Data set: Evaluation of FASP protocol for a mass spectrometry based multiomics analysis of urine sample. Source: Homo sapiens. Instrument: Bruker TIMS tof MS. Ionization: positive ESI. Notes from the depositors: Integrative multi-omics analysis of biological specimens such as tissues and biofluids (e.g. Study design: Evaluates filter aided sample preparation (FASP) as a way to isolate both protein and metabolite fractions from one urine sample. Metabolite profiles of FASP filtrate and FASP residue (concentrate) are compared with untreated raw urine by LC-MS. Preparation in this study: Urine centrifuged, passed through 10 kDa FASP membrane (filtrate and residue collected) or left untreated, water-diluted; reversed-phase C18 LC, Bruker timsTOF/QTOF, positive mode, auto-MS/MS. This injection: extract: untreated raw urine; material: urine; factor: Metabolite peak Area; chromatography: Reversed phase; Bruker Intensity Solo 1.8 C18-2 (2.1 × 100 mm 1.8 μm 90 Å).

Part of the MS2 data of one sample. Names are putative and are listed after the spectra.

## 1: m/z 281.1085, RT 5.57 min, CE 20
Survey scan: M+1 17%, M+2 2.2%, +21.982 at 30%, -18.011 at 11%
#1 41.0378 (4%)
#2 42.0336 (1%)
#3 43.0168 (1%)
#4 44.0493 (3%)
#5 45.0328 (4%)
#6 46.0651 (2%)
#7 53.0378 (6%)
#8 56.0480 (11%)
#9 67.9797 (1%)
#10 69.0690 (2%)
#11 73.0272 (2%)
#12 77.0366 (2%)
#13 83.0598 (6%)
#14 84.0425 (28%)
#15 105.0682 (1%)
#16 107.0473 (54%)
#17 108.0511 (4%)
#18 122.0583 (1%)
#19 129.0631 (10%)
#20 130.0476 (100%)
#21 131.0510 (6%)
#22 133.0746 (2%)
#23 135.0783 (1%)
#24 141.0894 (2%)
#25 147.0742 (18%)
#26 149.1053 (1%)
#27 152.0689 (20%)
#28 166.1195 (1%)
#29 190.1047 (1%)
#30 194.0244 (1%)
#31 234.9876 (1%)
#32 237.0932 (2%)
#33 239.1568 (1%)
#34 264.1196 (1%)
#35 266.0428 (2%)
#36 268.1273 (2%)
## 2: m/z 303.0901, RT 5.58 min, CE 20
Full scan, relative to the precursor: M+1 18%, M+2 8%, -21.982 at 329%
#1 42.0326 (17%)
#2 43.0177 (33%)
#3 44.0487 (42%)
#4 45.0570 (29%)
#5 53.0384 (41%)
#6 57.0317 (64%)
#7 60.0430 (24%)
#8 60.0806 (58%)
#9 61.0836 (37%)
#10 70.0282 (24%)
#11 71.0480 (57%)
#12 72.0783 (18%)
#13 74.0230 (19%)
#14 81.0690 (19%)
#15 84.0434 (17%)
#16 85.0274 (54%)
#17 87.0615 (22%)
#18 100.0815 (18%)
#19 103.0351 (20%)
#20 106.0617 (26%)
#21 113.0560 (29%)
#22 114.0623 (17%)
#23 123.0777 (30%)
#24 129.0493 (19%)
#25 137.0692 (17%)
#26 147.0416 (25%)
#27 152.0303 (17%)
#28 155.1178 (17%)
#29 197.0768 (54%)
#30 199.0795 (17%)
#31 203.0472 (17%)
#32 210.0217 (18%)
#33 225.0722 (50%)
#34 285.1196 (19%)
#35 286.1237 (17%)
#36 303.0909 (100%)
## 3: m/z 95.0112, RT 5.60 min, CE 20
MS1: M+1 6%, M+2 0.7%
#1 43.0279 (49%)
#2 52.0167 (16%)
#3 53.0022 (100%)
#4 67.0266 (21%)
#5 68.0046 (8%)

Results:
1 (281.1085): Ion C13H17N2O5+, likely [M+H]+ of C13H16N2O5; structure open. Class: Carboxylic acids and derivatives.
Candidates for C13H16N2O5 [M+H]+, with the chance of each: 0.21 NC(=O)CCC(NC(=O)Cc1ccc(O)cc1)C(=O)O (in silico) | 0.08 3-hydroxyphenylacetoylglutamine, NC(=O)CCC(NC(=O)Cc1cccc(O)c1)C(=O)O | 0.71 none of these
Peak formulas, by exact mass: 53.0378 = C4H5+ | 56.0480 = C3H6N+ | 83.0598 = C4H7N2+ | 84.0425 = C4H6NO+ | 107.0473 = C7H7O+ | 130.0476 = C5H8NO3+ | 147.0742 = C5H11N2O3+ | 152.0689 = C8H10NO2+
2 (303.0901): Ion C13H16N2NaO5+, likely [M+Na]+ of C13H16N2O5; structure open. Class: Carboxylic acids and derivatives. This ion alone may not settle the call.
Peak formulas, by exact mass: 42.0326 = C2H4N+ | 43.0177 = C2H3O+ | 44.0487 = C2H6N+ | 53.0384 = C4H5+ | 57.0317 = C3H5O+ | 60.0430 = C2H6NO+ | 60.0806 = C3H10N+ | 70.0282 = C3H4NO+ | 71.0480 = C4H7O+ | 74.0230 = C2H4NO2+ | 81.0690 = C6H9+ | 106.0617 = C5H9NNa+ | 113.0560 = C4H10NaO2+ | 123.0777 = C6H12NaO+ | 152.0303 = C5H7NNaO3+ | 303.0909 = precursor
3 (95.0112): Ion formula C5H3O2+; adduct and structure open. Possibly formed in the source.
Peak formulas, by exact mass: 53.0022 = C3HO+ (loss of C2H2O)
